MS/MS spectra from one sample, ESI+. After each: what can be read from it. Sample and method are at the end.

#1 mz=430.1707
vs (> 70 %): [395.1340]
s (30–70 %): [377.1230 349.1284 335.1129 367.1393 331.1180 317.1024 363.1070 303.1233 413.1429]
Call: Assigned ions: 395.1340 C19H23O9+, 377.1230 C19H21O8+, 367.1393 C18H23O8+, 349.1284 C18H21O7+, 335.1129 C17H19O7+, 331.1180 C18H19O6+. Likely formula C19H24O10 ([M+NH4]+, ion C19H28NO10+). RT = 254 s

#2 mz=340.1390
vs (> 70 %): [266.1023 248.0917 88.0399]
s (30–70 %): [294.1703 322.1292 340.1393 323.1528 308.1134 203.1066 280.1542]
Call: Assigned ions: 322.1292 C16H20NO6+, 308.1134 C15H18NO6+, 266.1023 C13H16NO5+, 248.0917 C13H14NO4+, 203.1066 C13H15O2+, 88.0399 C3H6NO2+. The ion is C16H22NO7+. RT = 255 s

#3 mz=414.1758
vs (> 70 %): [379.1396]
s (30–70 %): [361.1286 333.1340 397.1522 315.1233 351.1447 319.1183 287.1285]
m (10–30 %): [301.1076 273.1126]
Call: Peaks explained: 397.1522 C19H25O9+, 379.1396 C19H23O8+, 361.1286 C19H21O7+, 333.1340 C18H21O6+. Likely formula C19H24O9 ([M+NH4]+, ion C19H28NO9+). RT = 255 s

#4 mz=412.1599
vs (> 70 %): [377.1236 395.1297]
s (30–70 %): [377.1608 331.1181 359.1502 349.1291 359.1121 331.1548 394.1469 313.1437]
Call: Fragments: 377.1236 C19H21O8+, 349.1291 C18H21O7+, 331.1181 C18H19O6+. The ion is C19H26NO9+. RT = 256 s

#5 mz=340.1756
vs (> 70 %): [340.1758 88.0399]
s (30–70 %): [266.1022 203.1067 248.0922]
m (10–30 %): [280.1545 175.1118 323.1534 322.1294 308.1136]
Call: Peaks explained: 280.1545 C15H22NO4+, 266.1022 C13H16NO5+, 203.1067 C13H15O2+, 175.1118 C12H15O+, 88.0399 C3H6NO2+. Likely formula C17H25NO6 ([M+H]+, ion C17H26NO6+). RT = 256 s

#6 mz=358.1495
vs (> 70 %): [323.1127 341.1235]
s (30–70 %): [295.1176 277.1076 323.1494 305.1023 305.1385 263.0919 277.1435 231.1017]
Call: Fragment formulas: 341.1235 C16H21O8+, 323.1127 C16H19O7+, 295.1176 C15H19O6+. The ion is C16H24NO8+. RT = 256 s

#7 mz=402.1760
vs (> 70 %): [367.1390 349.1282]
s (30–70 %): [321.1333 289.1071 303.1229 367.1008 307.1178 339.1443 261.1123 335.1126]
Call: Main product ions: 367.1390 C18H23O8+, 349.1282 C18H21O7+, 321.1333 C17H21O6+, 289.1071 C16H17O5+. Likely formula C18H24O9 ([M+NH4]+, ion C18H28NO9+). RT = 257 s

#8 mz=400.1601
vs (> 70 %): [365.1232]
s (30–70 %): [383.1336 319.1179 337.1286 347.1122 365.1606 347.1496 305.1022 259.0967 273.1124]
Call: The ion is C18H26NO9+. RT = 257 s

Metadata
Source given for the study: environmental samples
MS platform: Q Exactive
Preparation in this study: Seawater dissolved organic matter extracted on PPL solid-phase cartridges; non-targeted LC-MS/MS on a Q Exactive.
Extract: PPL solid-phase extraction
Setting: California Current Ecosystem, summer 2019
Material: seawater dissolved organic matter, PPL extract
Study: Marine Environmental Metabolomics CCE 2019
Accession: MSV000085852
